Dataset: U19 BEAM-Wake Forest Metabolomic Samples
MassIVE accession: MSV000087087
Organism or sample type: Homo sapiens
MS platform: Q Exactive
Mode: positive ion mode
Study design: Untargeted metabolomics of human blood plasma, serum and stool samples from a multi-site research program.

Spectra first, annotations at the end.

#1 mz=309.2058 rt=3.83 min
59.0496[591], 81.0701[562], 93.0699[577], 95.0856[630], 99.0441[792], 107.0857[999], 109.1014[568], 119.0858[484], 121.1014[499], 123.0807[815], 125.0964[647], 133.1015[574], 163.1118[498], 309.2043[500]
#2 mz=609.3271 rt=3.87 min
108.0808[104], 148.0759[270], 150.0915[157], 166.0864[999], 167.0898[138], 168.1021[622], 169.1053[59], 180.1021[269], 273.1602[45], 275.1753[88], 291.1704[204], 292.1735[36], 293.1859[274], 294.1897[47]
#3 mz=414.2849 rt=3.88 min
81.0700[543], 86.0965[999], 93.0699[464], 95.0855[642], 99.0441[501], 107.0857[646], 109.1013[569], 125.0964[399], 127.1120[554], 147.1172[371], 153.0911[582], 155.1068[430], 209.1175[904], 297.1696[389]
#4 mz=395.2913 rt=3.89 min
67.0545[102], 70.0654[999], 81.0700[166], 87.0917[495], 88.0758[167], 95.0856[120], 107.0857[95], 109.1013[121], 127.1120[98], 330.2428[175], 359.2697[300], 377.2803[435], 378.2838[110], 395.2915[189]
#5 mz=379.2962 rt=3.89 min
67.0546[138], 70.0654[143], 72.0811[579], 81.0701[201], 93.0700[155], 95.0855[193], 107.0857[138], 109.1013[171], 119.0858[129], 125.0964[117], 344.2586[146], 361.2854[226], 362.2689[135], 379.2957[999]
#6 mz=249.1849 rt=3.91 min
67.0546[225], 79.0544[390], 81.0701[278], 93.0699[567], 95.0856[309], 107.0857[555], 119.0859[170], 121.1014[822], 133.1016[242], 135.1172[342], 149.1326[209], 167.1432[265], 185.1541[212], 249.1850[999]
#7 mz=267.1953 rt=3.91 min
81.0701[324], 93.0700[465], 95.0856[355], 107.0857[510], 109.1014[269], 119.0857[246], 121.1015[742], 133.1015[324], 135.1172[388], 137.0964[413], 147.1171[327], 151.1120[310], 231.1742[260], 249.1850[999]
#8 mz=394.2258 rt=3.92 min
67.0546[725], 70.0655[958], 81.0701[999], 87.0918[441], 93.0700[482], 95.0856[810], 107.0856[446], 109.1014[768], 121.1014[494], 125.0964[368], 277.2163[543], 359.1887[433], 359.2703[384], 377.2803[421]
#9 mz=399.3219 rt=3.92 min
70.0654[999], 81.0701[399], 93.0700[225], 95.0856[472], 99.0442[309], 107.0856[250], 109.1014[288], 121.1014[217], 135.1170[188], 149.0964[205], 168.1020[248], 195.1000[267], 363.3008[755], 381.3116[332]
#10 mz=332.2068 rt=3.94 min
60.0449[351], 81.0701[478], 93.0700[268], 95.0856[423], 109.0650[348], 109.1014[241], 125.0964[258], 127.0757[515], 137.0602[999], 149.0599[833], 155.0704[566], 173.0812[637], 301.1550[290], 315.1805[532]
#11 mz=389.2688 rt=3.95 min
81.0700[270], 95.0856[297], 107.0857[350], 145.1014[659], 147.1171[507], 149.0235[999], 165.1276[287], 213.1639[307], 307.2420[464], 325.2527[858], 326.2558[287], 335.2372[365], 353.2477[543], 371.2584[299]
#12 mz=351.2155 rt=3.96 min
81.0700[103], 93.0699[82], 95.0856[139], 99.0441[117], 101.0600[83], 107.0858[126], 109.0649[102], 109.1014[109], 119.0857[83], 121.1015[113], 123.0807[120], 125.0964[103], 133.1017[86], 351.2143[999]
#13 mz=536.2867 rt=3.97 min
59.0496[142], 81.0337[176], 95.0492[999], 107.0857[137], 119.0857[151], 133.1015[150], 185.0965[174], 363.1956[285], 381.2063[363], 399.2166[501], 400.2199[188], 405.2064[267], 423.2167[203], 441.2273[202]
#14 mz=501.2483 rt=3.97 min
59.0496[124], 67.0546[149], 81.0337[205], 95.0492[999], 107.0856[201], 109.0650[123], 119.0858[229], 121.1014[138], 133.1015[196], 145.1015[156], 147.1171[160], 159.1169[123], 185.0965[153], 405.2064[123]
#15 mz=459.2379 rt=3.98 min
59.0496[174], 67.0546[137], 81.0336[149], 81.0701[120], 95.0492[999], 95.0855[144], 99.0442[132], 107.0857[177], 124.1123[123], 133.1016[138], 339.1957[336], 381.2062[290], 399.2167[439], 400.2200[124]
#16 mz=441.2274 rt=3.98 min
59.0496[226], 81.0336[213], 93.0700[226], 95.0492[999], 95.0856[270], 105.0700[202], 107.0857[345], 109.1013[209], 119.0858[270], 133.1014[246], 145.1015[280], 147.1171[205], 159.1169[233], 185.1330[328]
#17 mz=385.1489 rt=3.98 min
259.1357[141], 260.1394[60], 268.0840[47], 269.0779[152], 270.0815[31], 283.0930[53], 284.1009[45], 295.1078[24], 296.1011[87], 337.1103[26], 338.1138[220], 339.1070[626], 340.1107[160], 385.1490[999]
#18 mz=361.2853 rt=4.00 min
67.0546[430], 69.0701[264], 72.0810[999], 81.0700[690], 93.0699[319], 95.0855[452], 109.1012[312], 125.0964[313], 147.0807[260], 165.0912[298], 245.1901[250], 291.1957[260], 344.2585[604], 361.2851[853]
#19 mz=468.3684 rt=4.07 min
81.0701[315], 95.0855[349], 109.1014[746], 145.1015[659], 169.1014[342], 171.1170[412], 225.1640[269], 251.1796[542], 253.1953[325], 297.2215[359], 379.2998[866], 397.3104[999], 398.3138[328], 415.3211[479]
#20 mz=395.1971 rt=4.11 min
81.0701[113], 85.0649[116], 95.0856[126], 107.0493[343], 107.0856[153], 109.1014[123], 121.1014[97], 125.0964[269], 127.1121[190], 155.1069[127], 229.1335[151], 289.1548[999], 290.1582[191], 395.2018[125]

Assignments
1 (309.2058): Unassigned.
2 (609.3271): The ion is C33H45N4O7+. Class: Tetrapyrroles and derivatives.
Peak formulas, by exact mass: 108.0808 = C7H10N+ | 148.0759 = C9H10NO+ | 150.0915 = C9H12NO+ | 166.0864 = C9H12NO2+ | 168.1021 = C9H14NO2+ | 180.1021 = C10H14NO2+ | 273.1602 = C16H21N2O2+ | 275.1753 = C16H23N2O2+ | 291.1704 = C16H23N2O3+ | 293.1859 = C16H25N2O3+
3 (414.2849): Tentative composition C22H40NO6+.
Peak formulas, by exact mass: 81.0700 = C6H9+ | 86.0965 = C5H12N+ | 93.0699 = C7H9+ | 95.0855 = C7H11+ | 99.0441 = C5H7O2+ | 107.0857 = C8H11+ | 109.1013 = C8H13+ | 125.0964 = C8H13O+ | 127.1120 = C8H15O+ | 147.1172 = C11H15+ | 153.0911 = C9H13O2+ | 155.1068 = C9H15O2+ | 209.1175 = C12H17O3+ | 297.1696 = C16H25O5+ (C6H15NO lost)
4 (395.2913): Ion C22H39N2O4+, likely [M+H]+ of C22H38N2O4; structure open.
Peak formulas, by exact mass: 67.0545 = C5H7+ | 70.0654 = C4H8N+ | 81.0700 = C6H9+ | 87.0917 = C4H11N2+ | 88.0758 = C4H10NO+ | 95.0856 = C7H11+ | 107.0857 = C8H11+ | 109.1013 = C8H13+ | 127.1120 = C8H15O+ | 330.2428 = C21H32NO2+ (CH7NO2 lost) | 359.2697 = C22H35N2O2+ (2 H2O lost) | 377.2803 = C22H37N2O3+ (H2O lost) | 395.2915 = C22H39N2O4+ (precursor)
5 (379.2962): The ion is C22H39N2O3+.
Peak formulas, by exact mass: 67.0546 = C5H7+ | 70.0654 = C4H8N+ | 72.0811 = C4H10N+ | 81.0701 = C6H9+ | 93.0700 = C7H9+ | 95.0855 = C7H11+ | 107.0857 = C8H11+ | 109.1013 = C8H13+ | 119.0858 = C9H11+ | 125.0964 = C8H13O+ | 344.2586 = C22H34NO2+ (H2O + NH3 lost) | 361.2854 = C22H37N2O2+ (H2O lost) | 362.2689 = C22H36NO3+ (NH3 lost) | 379.2957 = C22H39N2O3+ (precursor)
6 (249.1849): The ion is C16H25O2+.
Peak formulas, by exact mass: 67.0546 = C5H7+ (C11H18O2 lost) | 79.0544 = C6H7+ (C10H18O2 lost) | 81.0701 = C6H9+ (C10H16O2 lost) | 93.0699 = C7H9+ (C9H16O2 lost) | 95.0856 = C7H11+ (C9H14O2 lost) | 107.0857 = C8H11+ (C8H14O2 lost) | 119.0859 = C9H11+ (C7H14O2 lost) | 133.1016 = C10H13+ (C6H12O2 lost) | 135.1172 = C10H15+ (C6H10O2 lost) | 149.1326 = C11H17+ (C5H8O2 lost) | 167.1432 = C11H19O+ (C5H6O lost) | 185.1541 = C11H21O2+ (C5H4 lost) | 249.1850 = C16H25O2+ (precursor)
7 (267.1953): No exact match. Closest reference: FA 18:2;O3 ([M+H-2H2O]+ 293.2111), shifted by -26.0157 (-C2H2). That gives C16H27O3+. The scaffold is a hypothesis.
Peak formulas, by exact mass: 81.0701 = C6H9+ (C10H18O3 lost) | 93.0700 = C7H9+ (C9H18O3 lost) | 95.0856 = C7H11+ (C9H16O3 lost) | 107.0857 = C8H11+ (C8H16O3 lost) | 109.1014 = C8H13+ (C8H14O3 lost) | 119.0857 = C9H11+ (C7H16O3 lost) | 133.1015 = C10H13+ (C6H14O3 lost) | 135.1172 = C10H15+ (C6H12O3 lost) | 137.0964 = C9H13O+ (C7H14O2 lost) | 147.1171 = C11H15+ (C5H12O3 lost) | 151.1120 = C10H15O+ (C6H12O2 lost) | 231.1742 = C16H23O+ (2 H2O lost) | 249.1850 = C16H25O2+ (H2O lost)
8 (394.2258): The ion is C18H36NO6S+.
Peak formulas, by exact mass: 67.0546 = C5H7+ | 81.0701 = C6H9+ | 93.0700 = C7H9+ | 95.0856 = C7H11+ | 107.0856 = C8H11+ | 109.1014 = C8H13+ | 125.0964 = C8H13O+ | 359.1887 = C18H31O5S+ (H2O + NH3 lost)
9 (399.3219): Tentative composition C22H43N2O4+.
Peak formulas, by exact mass: 70.0654 = C4H8N+ | 81.0701 = C6H9+ | 93.0700 = C7H9+ | 95.0856 = C7H11+ | 99.0442 = C5H7O2+ | 107.0856 = C8H11+ | 109.1014 = C8H13+ | 135.1170 = C10H15+ | 149.0964 = C10H13O+ | 168.1020 = C9H14NO2+ | 363.3008 = C22H39N2O2+ (2 H2O lost) | 381.3116 = C22H41N2O3+ (H2O lost)
10 (332.2068): The ion is C16H30NO6+.
Peak formulas, by exact mass: 81.0701 = C6H9+ | 93.0700 = C7H9+ | 95.0856 = C7H11+ | 109.0650 = C7H9O+ | 109.1014 = C8H13+ | 125.0964 = C8H13O+ | 127.0757 = C7H11O2+ | 137.0602 = C8H9O2+ (C8H21NO4 lost) | 149.0599 = C9H9O2+ (C7H21NO4 lost) | 155.0704 = C8H11O3+ (C8H19NO3 lost) | 173.0812 = C8H13O4+ (C8H17NO2 lost) | 315.1805 = C16H27O6+ (NH3 lost)
11 (389.2688): The ion is C24H37O4+. Class: Steroids and steroid derivatives. Possibly formed in the source.
Peak formulas, by exact mass: 81.0700 = C6H9+ | 95.0856 = C7H11+ | 107.0857 = C8H11+ | 145.1014 = C11H13+ | 147.1171 = C11H15+ | 149.0235 = C8H5O3+ | 165.1276 = C11H17O+ | 213.1639 = C16H21+ (C8H16O4 lost) | 307.2420 = C23H31+ (CH6O4 lost) | 325.2527 = C23H33O+ (CH2O2 + H2O lost) | 335.2372 = C24H31O+ (3 H2O lost) | 353.2477 = C24H33O2+ (2 H2O lost) | 371.2584 = C24H35O3+ (H2O lost)
12 (351.2155): No annotation.
13 (536.2867): Ion C28H42NO9+, likely [M+NH4]+ of C28H38O9; structure open.
Peak formulas, by exact mass: 59.0496 = C3H7O+ | 81.0337 = C5H5O+ | 95.0492 = C6H7O+ | 107.0857 = C8H11+ | 119.0857 = C9H11+ | 133.1015 = C10H13+ | 185.0965 = C13H13O+ | 399.2166 = C24H31O5+ (C4H11NO4 lost) | 405.2064 = C26H29O4+ (C2H13NO5 lost) | 423.2167 = C26H31O5+ (C2H11NO4 lost) | 441.2273 = C26H33O6+ (C2H9NO3 lost)
14 (501.2483): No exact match. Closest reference: 6-hydroxyangolensic acid methyl ester, C=C1C2CCC3(C)C(c4ccoc4)OC(=O)CC13OC1CC(=O)C(C)(C)C(C(O)C(=O)OC)C12C ([M+H]+ 487.2326), shifted by +14.0157 (+CH2). So [M+H]+ of C28H36O8. Treat the relationship as a lead only.
Peak formulas, by exact mass: 67.0546 = C5H7+ | 81.0337 = C5H5O+ | 95.0492 = C6H7O+ | 107.0856 = C8H11+ | 109.0650 = C7H9O+ | 119.0858 = C9H11+ | 133.1015 = C10H13+ | 145.1015 = C11H13+ | 147.1171 = C11H15+ | 159.1169 = C12H15+ | 185.0965 = C13H13O+
15 (459.2379): The ion is C26H35O7+.
Peak formulas, by exact mass: 59.0496 = C3H7O+ | 67.0546 = C5H7+ | 81.0336 = C5H5O+ | 81.0701 = C6H9+ | 95.0492 = C6H7O+ | 95.0855 = C7H11+ | 99.0442 = C5H7O2+ | 107.0857 = C8H11+ | 133.1016 = C10H13+ | 339.1957 = C22H27O3+ (C4H8O4 lost) | 381.2062 = C24H29O4+ (C2H6O3 lost) | 399.2167 = C24H31O5+ (C2H4O2 lost)
16 (441.2274): The ion is C26H33O6+.
Peak formulas, by exact mass: 59.0496 = C3H7O+ | 81.0336 = C5H5O+ | 93.0700 = C7H9+ | 95.0492 = C6H7O+ | 95.0856 = C7H11+ | 105.0700 = C8H9+ | 107.0857 = C8H11+ | 109.1013 = C8H13+ | 119.0858 = C9H11+ | 133.1014 = C10H13+ | 145.1015 = C11H13+ | 147.1171 = C11H15+ | 159.1169 = C12H15+ | 185.1330 = C14H17+
17 (385.1489): Not annotated.
18 (361.2853): The ion is C22H37N2O2+.
Peak formulas, by exact mass: 67.0546 = C5H7+ | 69.0701 = C5H9+ | 72.0810 = C4H10N+ | 81.0700 = C6H9+ | 93.0699 = C7H9+ | 95.0855 = C7H11+ | 109.1012 = C8H13+ | 125.0964 = C8H13O+ | 147.0807 = C10H11O+ | 165.0912 = C10H13O2+ (C12H24N2 lost) | 245.1901 = C17H25O+ (C5H12N2O lost) | 344.2585 = C22H34NO2+ (NH3 lost) | 361.2851 = C22H37N2O2+ (precursor)
19 (468.3684): Ion C27H50NO5+, likely [M+NH4]+ of C27H46O5; structure open.
Peak formulas, by exact mass: 81.0701 = C6H9+ | 95.0855 = C7H11+ | 109.1014 = C8H13+ | 145.1015 = C11H13+ | 169.1014 = C13H13+ | 171.1170 = C13H15+ | 225.1640 = C17H21+ | 251.1796 = C19H23+ | 253.1953 = C19H25+ | 379.2998 = C27H39O+ (H11NO4 lost) | 397.3104 = C27H41O2+ (H9NO3 lost) | 415.3211 = C27H43O3+ (2 H2O + NH3 lost)
20 (395.1971): Ion C23H27N2O4+, likely [M+H]+ of C23H26N2O4; structure open.
Peak formulas, by exact mass: 81.0701 = C6H9+ | 85.0649 = C5H9O+ | 95.0856 = C7H11+ | 107.0493 = C7H7O+ | 107.0856 = C8H11+ | 109.1014 = C8H13+ | 125.0964 = C8H13O+ | 127.1121 = C8H15O+ | 155.1069 = C9H15O2+ | 229.1335 = C14H17N2O+ (C9H10O3 lost) | 289.1548 = C16H21N2O3+ (C7H6O lost) | 395.2018 = C23H27N2O4+ (precursor)
